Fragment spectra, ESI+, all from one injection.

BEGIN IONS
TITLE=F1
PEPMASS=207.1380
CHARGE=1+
95.049 140 C6H7O+ loss of C7H12O
107.085 97 C8H11+ loss of C5H8O2
109.065 98 C7H9O+ loss of C6H10O
119.085 84 C9H11+ loss of C4H8O2
137.060 237 C8H9O2+ loss of C5H10
147.117 128 C11H15+ loss of C2H4O2
149.096 115 C10H13O+ loss of C3H6O
151.075 96 C9H11O2+ loss of C4H8
165.127 999 C11H17O+ loss of C2H2O
207.138 265 C13H19O2+ (precursor)
END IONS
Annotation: Ion formula C13H19O2+; adduct and structure open. Elutes at 7.7 min.

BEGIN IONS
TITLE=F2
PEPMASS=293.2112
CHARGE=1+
85.065 384 C5H9O+
95.085 398 C7H11+ loss of C11H18O3
99.044 999 C5H7O2+ loss of C13H22O
109.101 386 C8H13+ loss of C10H16O3
119.086 379 C9H11+ loss of C9H18O3
121.101 406
147.117 585 C11H15+ loss of C7H14O3
155.107 438 C9H15O2+ loss of C9H14O
167.107 399 C10H15O2+ loss of C8H14O
199.148 441 C15H19+ loss of C3H10O3
END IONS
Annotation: Likely formula C18H28O3 ([M+H]+, ion C18H29O3+). Elutes at 7.7 min.

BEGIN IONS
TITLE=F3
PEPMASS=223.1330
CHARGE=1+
95.085 385 C7H11+ loss of C6H8O3
97.028 935 C5H5O2+ loss of C8H14O
107.085 343 C8H11+ loss of C5H8O3
121.101 429
135.117 292 C10H15+ loss of C3H4O3
145.101 290 C11H13+ loss of C2H6O3
163.112 415 C11H15O+ loss of C2H4O2
165.091 408 C10H13O2+ loss of C3H6O
181.122 999 C11H17O2+ loss of C2H2O
223.133 564 C13H19O3+ (precursor)
END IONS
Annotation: Ion formula C13H19O3+; adduct and structure open. Elutes at 7.7 min.

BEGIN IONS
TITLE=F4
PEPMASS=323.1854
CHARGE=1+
75.044 400 C3H7O2+
95.086 353 C7H11+
99.044 999 C5H7O2+
107.085 490 C8H11+
109.101 350 C8H13+
121.101 357
221.117 342 C13H17O3+ loss of C5H10O2
287.164 390 C18H23O3+ loss of 2 H2O
305.175 531 C18H25O4+ loss of H2O
323.184 539 C18H27O5+ (precursor)
END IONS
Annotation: Ion formula C18H27O5+; adduct and structure open. Elutes at 7.7 min.

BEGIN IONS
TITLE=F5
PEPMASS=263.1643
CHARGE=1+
107.085 178 C8H11+ loss of C8H12O3
119.085 213 C9H11+ loss of C7H12O3
133.101 233
137.096 328 C9H13O+ loss of C7H10O2
147.080 168 C10H11O+ loss of C6H12O2
161.096 232 C11H13O+ loss of C5H10O2
203.143 300 C14H19O+ loss of C2H4O2
217.158 180 C15H21O+ loss of CH2O2
245.154 447 C16H21O2+ loss of H2O
263.164 999 C16H23O3+ (precursor)
END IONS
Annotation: Ion formula C16H23O3+; adduct and structure open. Elutes at 7.8 min.

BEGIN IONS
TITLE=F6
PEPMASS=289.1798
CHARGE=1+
133.101 229
159.117 308 C12H15+ loss of C6H10O3
169.101 200 C13H13+ loss of C5H12O3
173.096 196 C12H13O+ loss of C6H12O2
187.112 578 C13H15O+ loss of C5H10O2
211.148 193 C16H19+ loss of C2H6O3
229.158 441 C16H21O+ loss of C2H4O2
253.159 388 C18H21O+ loss of 2 H2O
271.169 999 C18H23O2+ loss of H2O
289.179 936 C18H25O3+ (precursor)
END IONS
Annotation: Ion formula C18H25O3+; adduct and structure open. Elutes at 7.8 min.

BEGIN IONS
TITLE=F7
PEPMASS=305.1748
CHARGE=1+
107.085 186 C8H11+ loss of C10H14O4
109.065 177 C7H9O+ loss of C11H16O3
111.080 160 C7H11O+ loss of C11H14O3
163.075 159 C10H11O2+ loss of C8H14O2
191.082 225
205.122 162 C13H17O2+ loss of C5H8O2
245.153 281 C16H21O2+ loss of C2H4O2
247.133 214 C15H19O3+ loss of C3H6O
287.164 414 C18H23O3+ loss of H2O
305.174 999 C18H25O4+ (precursor)
END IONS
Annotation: Ion formula C18H25O4+; adduct and structure open. Elutes at 7.8 min.

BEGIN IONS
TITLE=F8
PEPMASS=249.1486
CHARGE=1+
107.085 129 C8H11+ loss of C7H10O3
119.085 96 C9H11+ loss of C6H10O3
121.101 112
137.060 323 C8H9O2+ loss of C7H12O
151.075 253 C9H11O2+ loss of C6H10O
171.117 100 C13H15+ loss of C2H6O3
189.091 154 C12H13O2+ loss of C3H8O
189.127 183 C13H17O+ loss of C2H4O2
231.138 386 C15H19O2+ loss of H2O
249.148 999 C15H21O3+ (precursor)
END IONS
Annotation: Likely formula C15H20O3 ([M+H]+, ion C15H21O3+). Elutes at 7.8 min.

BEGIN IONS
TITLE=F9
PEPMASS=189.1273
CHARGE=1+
105.070 106 C8H9+ loss of C5H8O
119.085 164 C9H11+ loss of C4H6O
145.101 207 C11H13+ loss of C2H4O
147.080 67 C10H11O+ loss of C3H6
147.117 253 C11H15+ loss of C2H2O
156.093 235 C12H12+•
159.117 96 C12H15+ loss of CH2O
171.117 520 C13H15+ loss of H2O
174.104 65 C12H14O+•
189.127 999 C13H17O+ (precursor)
END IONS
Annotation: Ion formula C13H17O+; adduct and structure open. Elutes at 7.8 min.

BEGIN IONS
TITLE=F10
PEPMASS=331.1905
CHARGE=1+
107.085 201 C8H11+
135.080 172 C9H11O+ loss of C11H16O3
165.127 235 C11H17O+ loss of C9H10O3
206.126 170
271.169 213 C18H23O2+ loss of C2H4O2
285.185 234 C19H25O2+ loss of CH2O2
295.169 153 C20H23O2+ loss of 2 H2O
313.144 144
313.180 338 C20H25O3+ loss of H2O
331.190 999 C20H27O4+ (precursor)
END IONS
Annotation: Ion formula C20H27O4+; adduct and structure open. Elutes at 7.8 min.

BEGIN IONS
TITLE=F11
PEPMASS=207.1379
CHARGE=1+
95.049 119 C6H7O+ loss of C7H12O
109.065 73 C7H9O+ loss of C6H10O
137.060 245 C8H9O2+ loss of C5H10
147.117 91 C11H15+ loss of C2H4O2
149.096 54 C10H13O+ loss of C3H6O
151.075 88 C9H11O2+ loss of C4H8
161.132 50 C12H17+ loss of CH2O2
165.127 999 C11H17O+ loss of C2H2O
189.127 48 C13H17O+ loss of H2O
207.138 204 C13H19O2+ (precursor)
END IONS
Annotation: Ion formula C13H19O2+; adduct and structure open. Elutes at 7.8 min.
Candidates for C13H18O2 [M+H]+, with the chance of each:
- 4-Oxo-b-ionone, CC(=O)C=CC1=C(C)C(=O)CCC1(C)C: 0.11
- 3,5,5-trimethyl-4-[(E)-3-oxobut-1-enyl]cyclohex-2-en-1-one, CC(=O)C=CC1C(C)=CC(=O)CC1(C)C: 0.06
- none of these: 0.83

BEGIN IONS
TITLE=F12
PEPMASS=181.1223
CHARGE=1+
81.070 21 C6H9+ loss of C5H8O2
93.070 38 C7H9+ loss of C4H8O2
95.085 62 C7H11+ loss of C4H6O2
107.085 114 C8H11+ loss of C3H6O2
121.101 72
135.117 239 C10H15+ loss of CH2O2
139.075 44 C8H11O2+ loss of C3H6
145.101 56 C11H13+ loss of 2 H2O
163.111 194 C11H15O+ loss of H2O
181.122 999 C11H17O2+ (precursor)
END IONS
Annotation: [M+H]+ of Dihydroactinidiolide (C11H16O2); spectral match. C1(=O)C=C2C(C)(C)CCCC2(C)O1. Class: Benzofurans. Elutes at 7.9 min.

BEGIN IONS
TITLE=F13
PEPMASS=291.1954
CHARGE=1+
93.070 106 C7H9+ loss of C11H18O3
95.085 103 C7H11+ loss of C11H16O3
107.085 162 C8H11+ loss of C10H16O3
109.065 119 C7H9O+ loss of C11H18O2
135.080 999 C9H11O+ loss of C9H16O2
137.096 176 C9H13O+ loss of C9H14O2
149.096 73 C10H13O+ loss of C8H14O2
151.075 71 C9H11O2+ loss of C9H16O
215.143 76 C15H19O+ loss of C3H8O2
231.174 79 C16H23O+ loss of C2H4O2
END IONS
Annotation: Ion formula C18H27O3+; adduct and structure open. Elutes at 7.9 min.

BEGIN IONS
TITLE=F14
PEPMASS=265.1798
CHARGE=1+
107.049 480 C7H7O+ loss of C9H18O2
131.069 446
135.080 710 C9H11O+ loss of C7H14O2
191.143 573 C13H19O+ loss of C3H6O2
205.122 432 C13H17O2+ loss of C3H8O
207.101 479 C12H15O3+ loss of C4H10
233.153 652 C15H21O2+ loss of CH4O
237.110 526
247.133 430
265.180 999 C16H25O3+ (precursor)
END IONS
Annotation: Ion formula C16H25O3+; adduct and structure open. Elutes at 7.9 min.

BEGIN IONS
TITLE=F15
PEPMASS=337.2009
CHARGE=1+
81.070 149 C6H9+
95.086 151 C7H11+
97.028 264 C5H5O2+
109.101 149 C8H13+
151.075 410 C9H11O2+ loss of C10H18O3
189.127 167 C13H17O+ loss of C6H12O4
207.138 182 C13H19O2+ loss of C6H10O3
235.133 919 C14H19O3+ loss of C5H10O2
319.191 211 C19H27O4+ loss of H2O
337.201 999 C19H29O5+ (precursor)
END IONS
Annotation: Ion formula C19H29O5+; adduct and structure open. Elutes at 7.9 min.

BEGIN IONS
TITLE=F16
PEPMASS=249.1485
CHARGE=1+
107.085 169 C8H11+ loss of C7H10O3
119.085 260 C9H11+ loss of C6H10O3
133.101 187
145.101 188 C11H13+ loss of C4H8O3
175.112 250 C12H15O+ loss of C3H6O2
185.132 172 C14H17+ loss of CH2O2 + H2O
189.127 261 C13H17O+ loss of C2H4O2
203.143 999 C14H19O+ loss of CH2O2
231.138 396 C15H19O2+ loss of H2O
249.148 961 C15H21O3+ (precursor)
END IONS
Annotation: Ion formula C15H21O3+; adduct and structure open. Class: Prenol lipids. Elutes at 7.9 min.

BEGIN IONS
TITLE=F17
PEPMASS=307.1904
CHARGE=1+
95.085 603 C7H11+
99.044 327 C5H7O2+
109.065 304 C7H9O+ loss of C11H18O3
109.101 681 C8H13+ loss of C10H14O4
151.075 320 C9H11O2+ loss of C9H16O2
189.127 304 C13H17O+ loss of C5H10O3
231.138 340 C15H19O2+ loss of C3H8O2
249.148 395 C15H21O3+ loss of C3H6O
289.180 384 C18H25O3+ loss of H2O
307.190 999 C18H27O4+ (precursor)
END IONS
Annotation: Ion formula C18H27O4+; adduct and structure open. Elutes at 7.9 min.

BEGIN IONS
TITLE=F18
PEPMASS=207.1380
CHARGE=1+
95.049 117 C6H7O+ loss of C7H12O
107.085 127 C8H11+ loss of C5H8O2
109.065 90 C7H9O+ loss of C6H10O
137.060 223 C8H9O2+ loss of C5H10
147.117 134 C11H15+ loss of C2H4O2
149.096 121 C10H13O+ loss of C3H6O
151.075 72 C9H11O2+ loss of C4H8
165.127 999 C11H17O+ loss of C2H2O
189.127 73 C13H17O+ loss of H2O
207.138 259 C13H19O2+ (precursor)
END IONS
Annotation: Ion formula C13H19O2+; adduct and structure open. Elutes at 7.9 min.

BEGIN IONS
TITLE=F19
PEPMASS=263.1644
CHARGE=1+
99.044 498 C5H7O2+ loss of C11H16O
107.085 131 C8H11+ loss of C8H12O3
119.085 152 C9H11+ loss of C7H12O3
133.101 137
161.096 155 C11H13O+ loss of C5H10O2
203.143 150 C14H19O+ loss of C2H4O2
207.101 138 C12H15O3+ loss of C4H8
217.122 146 C14H17O2+ loss of C2H6O
245.154 220 C16H21O2+ loss of H2O
263.164 999 C16H23O3+ (precursor)
END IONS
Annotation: Ion formula C16H23O3+; adduct and structure open. Elutes at 7.9 min.

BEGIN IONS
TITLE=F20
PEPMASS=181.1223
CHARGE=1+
93.070 42 C7H9+ loss of C4H8O2
95.085 58 C7H11+ loss of C4H6O2
107.085 106 C8H11+ loss of C3H6O2
121.101 83
125.060 61 C7H9O2+ loss of C4H8
135.117 210 C10H15+ loss of CH2O2
139.075 42 C8H11O2+ loss of C3H6
145.101 55 C11H13+ loss of 2 H2O
163.112 220 C11H15O+ loss of H2O
181.122 999 C11H17O2+ (precursor)
END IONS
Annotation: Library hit: Dihydroactinidiolide; C11H16O2; [M+H]+; CC1(C)CCCC2(C)OC(=O)C=C12. Belongs to Organoheterocyclic compounds / Benzofurans. Elutes at 8.0 min.

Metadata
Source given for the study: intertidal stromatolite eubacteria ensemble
Instrument: Q Exactive
Preparation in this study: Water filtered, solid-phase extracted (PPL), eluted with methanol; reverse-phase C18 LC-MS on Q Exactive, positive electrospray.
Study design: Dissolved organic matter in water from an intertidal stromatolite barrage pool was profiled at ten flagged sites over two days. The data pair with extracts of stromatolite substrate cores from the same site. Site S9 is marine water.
Site: S8
Method: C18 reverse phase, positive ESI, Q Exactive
Material: pool water (dissolved organic matter)
Setting: stromatolite barrage pool
Study: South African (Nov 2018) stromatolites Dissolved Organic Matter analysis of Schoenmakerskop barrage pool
